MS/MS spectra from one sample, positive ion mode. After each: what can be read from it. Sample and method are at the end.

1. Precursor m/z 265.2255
strong (>30%): 248.199 [C16H26NO+ (loss of NH3)] 265.225 [precursor] 236.199 [C15H26NO+ (loss of CH3N)]
medium (5-30%): 218.188 [C15H24N+ (loss of CH5NO)] 220.204 [C15H26N+ (loss of CH3NO)] 222.183 [C14H24NO+ (loss of C2H5N)] 191.129 166.121 [C10H16NO+ (loss of C6H13N)] 152.105 [C9H14NO+]
weak (<5%): 180.137 [C11H18NO+ (loss of C5H11N)] 219.172 178.121 135.115 164.142 191.178 247.130 139.122 192.137
-> The ion is C16H29N2O+. (p = 0.94). Observed at 4.9 min.

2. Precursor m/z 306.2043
strong (>30%): 306.203 [precursor] 288.193 [C18H26NO2+ (loss of H2O)]
medium (5-30%): 265.225 248.198 [C16H26NO+ (loss of C2H2O2)] 236.198 [C15H26NO+ (loss of C3H2O2)] 148.033 265.102 265.073 148.046 148.040 220.204 [C15H26N+ (loss of C3H2O3)]
weak (<5%): 148.027 288.157 148.053 218.187 148.020 218.909 222.182
-> The ion is C18H28NO3+. This ion alone may not settle the call. (p = 0.94). Observed at 4.9 min.

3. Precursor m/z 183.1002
strong (>30%): 123.079 [C8H11O+ (loss of C2H4O2)] 165.090 [C10H13O2+ (loss of H2O)] 151.074 [C9H11O2+ (loss of CH4O)]
medium (5-30%): 154.989 141.982 141.957 121.100 [C9H13+ (loss of CH2O3)] 137.095 [C9H13O+ (loss of CH2O2)]
weak (<5%): 131.973 159.968 183.100 [precursor] 133.064 128.048 160.056 137.053 147.079 173.011 129.021
-> The ion is C10H15O3+. (p = 1.00). Observed at 4.9 min.

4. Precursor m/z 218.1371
strong (>30%): 151.074 [C9H11O2+ (loss of CH9NO2)] 123.079 [C8H11O+ (loss of C2H9NO3)]
medium (5-30%): 183.100 [C10H15O3+ (loss of H2O + NH3)] 201.110 [C10H17O4+ (loss of NH3)] 169.084 [C9H13O3+ (loss of CH7NO)] 187.095 [C9H15O4+ (loss of CH5N)]
weak (<5%): 133.064 [C9H9O+ (loss of CH11NO3)] 141.090 153.936 176.970 176.951 135.925
-> The ion is C10H20NO4+. (p = 1.00). Observed at 4.9 min.

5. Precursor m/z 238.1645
strong (>30%): 182.102 [C7H12N5O+ (loss of C4H8)] 238.164 [precursor]
medium (5-30%): 197.115 179.105 126.065 [C5H8N3O+]
weak (<5%): 206.152 135.116 148.086 133.100 220.168 178.085 161.094 206.079 140.080 202.157 142.071 155.091 137.095
-> Ion C11H20N5O+, likely [M+H]+ of C11H19N5O; structure open. Class: Triazines. (p = 0.95). Observed at 4.9 min.
Possible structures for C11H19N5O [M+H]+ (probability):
- COc1nc(NC2CC2)nc(NC(C)(C)C)n1 (0.48)
- C=CCNc1nc(NC(C)(C)C)nc(OC)n1 (0.09)
- not listed (0.43)

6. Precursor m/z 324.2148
strong (>30%): 306.204 [C18H28NO3+ (loss of H2O)]
medium (5-30%): 324.214 [precursor] 288.193 [C18H26NO2+ (loss of 2 H2O)]
weak (<5%): 206.116 [C12H16NO2+] 179.129 178.121 260.199 173.079 122.059
-> Ion C18H30NO4+, likely [M+H]+ of C18H29NO4; structure open. (p = 0.99). Observed at 5.0 min.

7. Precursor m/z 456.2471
strong (>30%): 303.131 [C16H19N2O4+] 456.246 [precursor] 257.126 [C15H17N2O2+] 285.121 [C16H17N2O3+]
medium (5-30%): 394.198 [C24H28NO4+ (loss of CH6N2O)] 439.219 [C25H31N2O5+ (loss of NH3)] 411.224 [C24H31N2O4+ (loss of CH3NO)] 259.154 421.209 [C25H29N2O4+ (loss of H2O + NH3)]
weak (<5%): 422.194 393.215 203.126 438.224 259.140 227.126 243.111 394.168 229.131
-> The ion is C25H34N3O5+. (p = 0.99). Observed at 5.0 min.

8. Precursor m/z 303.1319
strong (>30%): 257.126 [C15H17N2O2+ (loss of CH2O2)] 285.121 [C16H17N2O3+ (loss of H2O)]
medium (5-30%): 243.111 [C14H15N2O2+ (loss of C2H4O2)] 257.067 303.132 [precursor] 239.057 [C14H9NO3+•] 229.132 [C14H17N2O+ (loss of C2H2O3)] 213.078 262.073 195.068 228.087 280.083 215.080 [C12H11N2O2+ (loss of C4H8O2)]
weak (<5%): 163.074 [C10H11O2+] 229.095 290.082 214.120 227.057
-> Ion C16H19N2O4+, likely [M+H]+ of C16H18N2O4; structure open. (p = 0.92). Observed at 5.0 min.
Possible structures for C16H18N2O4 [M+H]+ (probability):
- C=CC1=C(C)C(=CC2=C(C)C(CCC(=O)O)C(=O)N2)NC1=O (0.38)
- C=CC1=C(C)C(=O)NC1=CC1=C(C)C(CCC(=O)O)C(=O)N1 (0.35)
- not listed (0.27)

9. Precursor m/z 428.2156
strong (>30%): 428.214 [precursor] 366.167 [C22H24NO4+ (loss of CH6N2O)]
medium (5-30%): 317.147 [C17H21N2O4+] 411.188 [C23H27N2O5+ (loss of NH3)] 285.121 [C16H17N2O3+] 383.193 [C22H27N2O4+ (loss of CH3NO)] 257.126 [C15H17N2O2+] 379.162 [C22H23N2O4+ (loss of CH7NO)] 351.167 [C21H23N2O3+ (loss of C2H7NO2)]
weak (<5%): 334.141 [C21H20NO3+ (loss of C2H10N2O2)] 338.171 [C21H24NO3+ (loss of C2H6N2O2)] 394.162 347.183 312.154 362.135 217.811 306.147 342.654
-> The ion is C23H30N3O5+. (p = 1.00). Observed at 5.0 min.

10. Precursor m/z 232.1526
strong (>30%): 129.090 [C7H13O2+] 155.105 [C9H15O2+ (loss of C2H7NO2)]
medium (5-30%): 215.126 [C11H19O4+ (loss of NH3)] 157.084 [C8H13O3+ (loss of C3H9NO)] 197.115 [C11H17O3+ (loss of H2O + NH3)]
weak (<5%): 165.089 137.095 123.079 232.153 [precursor] 147.079
-> The ion is C11H22NO4+. (p = 1.00). Observed at 5.1 min.

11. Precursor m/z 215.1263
strong (>30%): 129.090 [C7H13O2+ (loss of C4H6O2)] 155.105 [C9H15O2+ (loss of C2H4O2)] 215.124 [precursor]
medium (5-30%): 133.100 [C10H13+ (loss of CH6O4)] 151.110 [C10H15O+ (loss of CH2O2 + H2O)] 165.090 [C10H13O2+ (loss of CH6O2)] 123.079 [C8H11O+ (loss of C3H8O3)] 137.095 [C9H13O+ (loss of C2H6O3)]
weak (<5%): 161.095 [C11H13O+ (loss of 3 H2O)] 197.116 [C11H17O3+ (loss of H2O)] 147.079 157.084 179.105 143.084 123.116 121.027 198.048 127.111
-> The ion is C11H19O4+. (p = 1.00). Observed at 5.1 min.

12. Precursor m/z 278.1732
strong (>30%): 232.167 [C15H22NO+ (loss of CH2O2)]
medium (5-30%): 213.921 236.936 278.173 [precursor] 169.931 237.108 214.157 [C15H20N+ (loss of CH2O2 + H2O)] 120.080 [C8H10N+]
weak (<5%): 192.947 260.198 231.931 203.936 130.064 204.173 254.947 166.085 260.162 185.926
-> Ion C16H24NO3+, likely [M+H]+ of C16H23NO3; structure open. Class: Carboxylic acids and derivatives. (p = 0.98). Observed at 5.1 min.

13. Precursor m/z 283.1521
strong (>30%): 265.141 [C15H21O4+ (loss of H2O)] 223.131 [C13H19O3+ (loss of C2H4O2)] 205.120 [C13H17O2+ (loss of C2H6O3)] 247.130 [C15H19O3+ (loss of 2 H2O)] 283.150 [precursor]
medium (5-30%): 163.110 [C11H15O+] 183.100 [C10H15O3+] 137.095 [C9H13O+] 145.100 [C11H13+] 148.031 148.038 231.897 187.110 [C13H15O+ (loss of C2H8O4)] 135.116 [C10H15+] 165.089 [C10H13O2+] 229.120 [C15H17O2+ (loss of 3 H2O)] 121.100 [C9H13+] 148.044
-> Ion C15H23O5+, likely [M+H]+ of C15H22O5; structure open. (p = 1.00). Observed at 5.1 min.
Possible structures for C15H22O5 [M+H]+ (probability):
- artemisinin, CC1CCC2C(C)C(=O)OC3OC4(C)CCC1C32OO4 (0.45)
- CCC1C(=O)OC2OC3(C)CCC4CCCC1C42OO3 (0.08)
- CC1CCC2C(C)(C=O)OC3OC4(C)CCC1C32OO4 (0.08)
- CC1CCC2C3(COC4OC5(C)CCC1C42OO5)CO3 (0.07)
- CC1CCC2CC(=O)OC3(C)OC4(C)CCC1C23OO4 (0.07)
- not listed (0.25)

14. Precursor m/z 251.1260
strong (>30%): 251.125 [precursor]
medium (5-30%): 167.069 [C9H11O3+ (loss of C5H8O)] 209.115 [C12H17O3+ (loss of C2H2O)] 193.084 [C11H13O3+ (loss of C3H6O)] 233.115 [C14H17O3+ (loss of H2O)]
weak (<5%): 168.076 [C9H12O3+•] 153.053 [C8H9O3+ (loss of C6H10O)] 194.939 165.090 [C10H13O2+ (loss of C4H6O2)] 151.038 [C8H7O3+] 191.105 [C12H15O2+ (loss of C2H4O2)] 181.084 [C10H13O3+ (loss of C4H6O)] 145.100 [C11H13+] 191.068 [C11H11O3+ (loss of C3H8O)] 187.026 177.053 [C10H9O3+ (loss of C4H10O)] 139.074 211.094
-> Ion C14H19O4+, likely [M+H]+ of C14H18O4; structure open. (p = 0.92). Observed at 5.1 min.

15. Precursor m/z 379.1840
strong (>30%): 379.182 [precursor] 245.126 [C14H17N2O2+] 257.126 [C15H17N2O2+] 361.174
medium (5-30%): 287.137 [C16H19N2O3+ (loss of C3H8O3)] 325.152 [C19H21N2O3+ (loss of 3 H2O)]
weak (<5%): 343.165 164.069 [C9H10NO2+] 319.150 [C18H23O5+ (loss of CH4N2O)] 203.116 [C12H15N2O+] 349.239 336.395 215.115 [C13H15N2O+] 297.061 144.064 [C6H10NO3+] 238.925 130.943 121.100
-> Ion C19H27N2O6+, likely [M+H]+ of C19H26N2O6; structure open. (p = 0.95). Observed at 5.2 min.
Possible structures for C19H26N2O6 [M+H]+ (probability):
- Cc1cc2c3c(c1C)C(C)CCn3c(=O)c(=O)n2CC(O)C(O)C(O)CO (0.43)
- CC(O)C(O)C(O)C(O)C1N2CC3(C)CN1CC1(C=C(C=O)C(=O)C=C31)C2 (in silico) (0.05)
- not listed (0.52)

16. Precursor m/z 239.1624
strong (>30%): 193.157 [C13H21O+ (loss of CH2O2)] 221.151 [C14H21O2+ (loss of H2O)] 239.162 [precursor]
medium (5-30%): 155.105 [C9H15O2+ (loss of C5H8O)] 137.095 [C9H13O+] 133.100 [C10H13+] 125.059 [C7H9O2+] 175.147 [C13H19+ (loss of CH2O2 + H2O)] 221.116 177.126 [C12H17O+ (loss of C2H6O2)] 148.033 123.079 [C8H11O+] 179.141 [C12H19O+ (loss of C2H4O2)] 179.105 [C11H15O2+ (loss of C3H8O)] 127.110 [C8H15O+] 175.026 203.105 197.152 [C12H21O2+ (loss of C2H2O)]
-> The ion is C14H23O3+. (p = 1.00). Observed at 5.2 min.

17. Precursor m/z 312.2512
strong (>30%): 312.249 [precursor]
medium (5-30%): 254.209 [C15H28NO2+ (loss of C3H6O)] 172.132 [C9H18NO2+] 154.121 [C9H16NO+]
weak (<5%): 163.073 [C10H11O2+] 294.239 [C18H32NO2+ (loss of H2O)] 236.198 [C15H26NO+ (loss of C3H8O2)] 294.203 256.260 [C16H34NO+ (loss of C2O2)] 213.194 195.898 294.166 291.714 278.058 245.897 294.145 232.049 198.147 [C11H20NO2+]
-> The ion is C18H34NO3+. (p = 0.98). Observed at 5.3 min.

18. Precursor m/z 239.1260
strong (>30%): 179.105 [C11H15O2+ (loss of C2H4O2)] 125.095 [C8H13O+] 221.115 [C13H17O3+ (loss of H2O)] 137.095 [C9H13O+] 239.125 [precursor] 161.095 [C11H13O+ (loss of C2H6O3)] 163.074 [C10H11O2+ (loss of C3H8O2)] 203.105 [C13H15O2+ (loss of 2 H2O)] 139.074 [C8H11O2+] 197.115 [C11H17O3+ (loss of C2H2O)] 153.089 [C9H13O2+ (loss of C4H6O2)]
medium (5-30%): 133.100 [C10H13+] 121.064 [C8H9O+] 155.105 [C9H15O2+ (loss of C4H4O2)] 135.079 [C9H11O+] 181.084 [C10H13O3+ (loss of C3H6O)] 193.120 [C12H17O2+ (loss of CH2O2)] 175.110 [C12H15O+ (loss of CH2O2 + H2O)]
-> Ion C13H19O4+, likely [M+H]+ of C13H18O4; structure open. (p = 0.91). Observed at 5.3 min.

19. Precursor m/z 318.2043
strong (>30%): 318.203 [precursor]
medium (5-30%): 286.178 [C18H24NO2+ (loss of CH4O)] 160.074 [C10H10NO+]
weak (<5%): 258.183 [C17H24NO+ (loss of C2H4O2)] 148.033 205.168 148.040 161.082 [C10H11NO+•] 300.194 [C19H26NO2+ (loss of H2O)] 148.027 290.208 [C18H28NO2+ (loss of CO)] 134.095 [C9H12N+] 148.046 148.020 231.088 148.052 220.881 148.058
-> The ion is C19H28NO3+. (p = 0.91). Observed at 5.4 min.

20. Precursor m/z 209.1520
strong (>30%): 123.116 [C9H15+ (loss of C4H6O2)] 209.151 [precursor] 149.131 [C11H17+ (loss of C2H4O2)] 121.100 [C9H13+ (loss of C4H8O2)] 191.141 [C13H19O+ (loss of H2O)] 125.985 143.995 133.100 [C10H13+ (loss of C3H8O2)] 163.147 [C12H19+ (loss of CH2O2)]
medium (5-30%): 173.131 [C13H17+ (loss of 2 H2O)] 163.110 [C11H15O+ (loss of C2H6O)] 167.011 151.110 [C10H15O+ (loss of C3H6O)] 149.095 [C10H13O+ (loss of C3H8O)] 167.141 [C11H19O+ (loss of C2H2O)] 135.079 [C9H11O+ (loss of C4H10O)] 135.116 [C10H15+ (loss of C3H6O2)] 145.100 [C11H13+ (loss of C2H8O2)]
-> The ion is C13H21O2+. (p = 1.00). Observed at 5.5 min.

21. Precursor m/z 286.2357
strong (>30%): 172.132 [C9H18NO2+] 154.121 [C9H16NO+]
medium (5-30%): 286.235 [precursor]
weak (<5%): 137.095 136.111 173.116
-> Ion C16H32NO3+, likely [M+H]+ of C16H31NO3; structure open. (p = 0.88). Observed at 5.5 min.

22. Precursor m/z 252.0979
strong (>30%): 147.056 [C7H12ClO+] 175.050 [C8H12ClO2+ (loss of C2H7NO2)]
medium (5-30%): 235.071 [C10H16ClO4+ (loss of NH3)] 121.064 [C8H9O+] 234.183 139.074 [C8H11O2+] 157.040 [C8H10ClO+ (loss of C2H9NO3)] 148.033 193.061 [C8H14ClO3+ (loss of C2H5NO)] 133.040 [C6H10ClO+] 148.040
weak (<5%): 148.046 148.027 148.020 148.053 150.053 220.132 148.059
-> Ion C10H19ClNO4+, likely [M+NH4]+ of C10H15ClO4; structure open. (p = 0.93). Observed at 5.5 min.

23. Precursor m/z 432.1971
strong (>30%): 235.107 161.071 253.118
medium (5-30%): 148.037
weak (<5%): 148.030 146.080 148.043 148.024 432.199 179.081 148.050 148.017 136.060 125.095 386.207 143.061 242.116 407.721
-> Unassigned. Observed at 5.6 min.

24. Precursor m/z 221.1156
strong (>30%): 123.079 [C8H11O+ (loss of C5H6O2)] 221.115 [precursor]
medium (5-30%): 161.095 [C11H13O+ (loss of C2H4O2)] 203.105 [C13H15O2+ (loss of H2O)] 179.105 [C11H15O2+ (loss of C2H2O)] 175.026 133.100 [C10H13+ (loss of C3H4O3)] 135.079 [C9H11O+ (loss of C4H6O2)] 175.110 [C12H15O+ (loss of CH2O2)] 151.110 [C10H15O+ (loss of C3H2O2)] 157.015 174.983 198.042 197.999 121.064 [C8H9O+] 165.053 [C9H9O3+ (loss of C4H8)] 137.095 [C9H13O+ (loss of C4H4O2)] 122.071
-> The ion is C13H17O3+. (p = 1.00). Observed at 5.7 min.

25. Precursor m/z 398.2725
strong (>30%): 131.069 [C6H11O3+]
medium (5-30%): 381.246 [C18H37O8+ (loss of NH3)] 189.110 [C9H17O4+] 175.131 [C9H19O3+]
weak (<5%): 251.182 247.152 193.142 300.996 380.239 378.322 394.858 353.924 179.104 329.829 307.994 314.790 219.158 372.836
-> Ion C18H40NO8+, likely [M+NH4]+ of C18H36O8; structure open. Class: Organooxygen compounds. (p = 0.91). Observed at 5.7 min.
Possible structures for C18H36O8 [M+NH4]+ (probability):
- CC(O)COC(C)COC(C)COC(C)COC(C)COC(C)C(=O)O (in silico) (0.14)
- CC(O)COC(C)COC(C)COC(C)C(=O)OC(C)COC(C)CO (0.05)
- not listed (0.81)

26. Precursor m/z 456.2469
strong (>30%): 456.245 [precursor] 303.131 [C16H19N2O4+] 394.198 [C24H28NO4+ (loss of CH6N2O)] 257.126 [C15H17N2O2+]
medium (5-30%): 285.121 [C16H17N2O3+] 439.219 [C25H31N2O5+ (loss of NH3)] 411.224 [C24H31N2O4+ (loss of CH3NO)] 422.192 421.209 [C25H29N2O4+ (loss of H2O + NH3)]
weak (<5%): 317.147 [C17H21N2O4+] 404.182 376.188 [C24H26NO3+ (loss of CH8N2O2)] 243.111 [C14H15N2O2+] 393.215 259.141 272.162 148.039 148.032
-> The ion is C25H34N3O5+. (p = 0.99). Observed at 5.7 min.

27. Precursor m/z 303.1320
strong (>30%): 257.126 [C15H17N2O2+ (loss of CH2O2)]
medium (5-30%): 229.132 [C14H17N2O+ (loss of C2H2O3)] 285.121 [C16H17N2O3+ (loss of H2O)] 159.079 [C11H11O+] 303.132 [precursor] 259.003
weak (<5%): 243.110 [C14H15N2O2+ (loss of C2H4O2)] 214.120 259.142 216.135 240.100 201.136 227.080 228.088 212.105 242.102 237.906 242.153
-> The ion is C16H19N2O4+. (p = 1.00). Observed at 5.7 min.

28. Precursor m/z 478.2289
strong (>30%): 478.228 [precursor]
medium (5-30%): 325.113 [C16H18N2NaO4+] 326.120 [C16H19N2NaO4+•]
weak (<5%): 281.123 [C15H18N2NaO2+] 209.065 459.160 340.795 261.314 227.163 [C13H23O3+] 341.917 341.924 297.693 153.884 136.061
-> The ion is C25H33N3NaO5+. This ion alone may not settle the call. (p = 0.94). Observed at 5.7 min.

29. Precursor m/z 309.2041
strong (>30%): 291.192 [C18H27O3+ (loss of H2O)] 154.121 273.182 [C18H25O2+ (loss of 2 H2O)] 309.201 [precursor] 221.904
medium (5-30%): 245.067 277.118 244.920 147.079 [C10H11O+] 145.100 [C11H13+] 123.079 [C8H11O+] 220.904 268.113 277.188 121.100 [C9H13+] 165.089 [C10H13O2+] 149.095 [C10H13O+] 133.100 [C10H13+]
-> The ion is C18H29O4+. (p = 0.92). Observed at 5.7 min.

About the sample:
Mass spectrometer: Orbitrap Fusion
Preparation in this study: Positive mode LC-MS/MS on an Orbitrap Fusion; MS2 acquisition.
Method: positive mode, MS2, Orbitrap Fusion
Title: DOM Interlab-LCMS 2021 - lab20
Tags: Marine DOM, algal extracts, interlab study
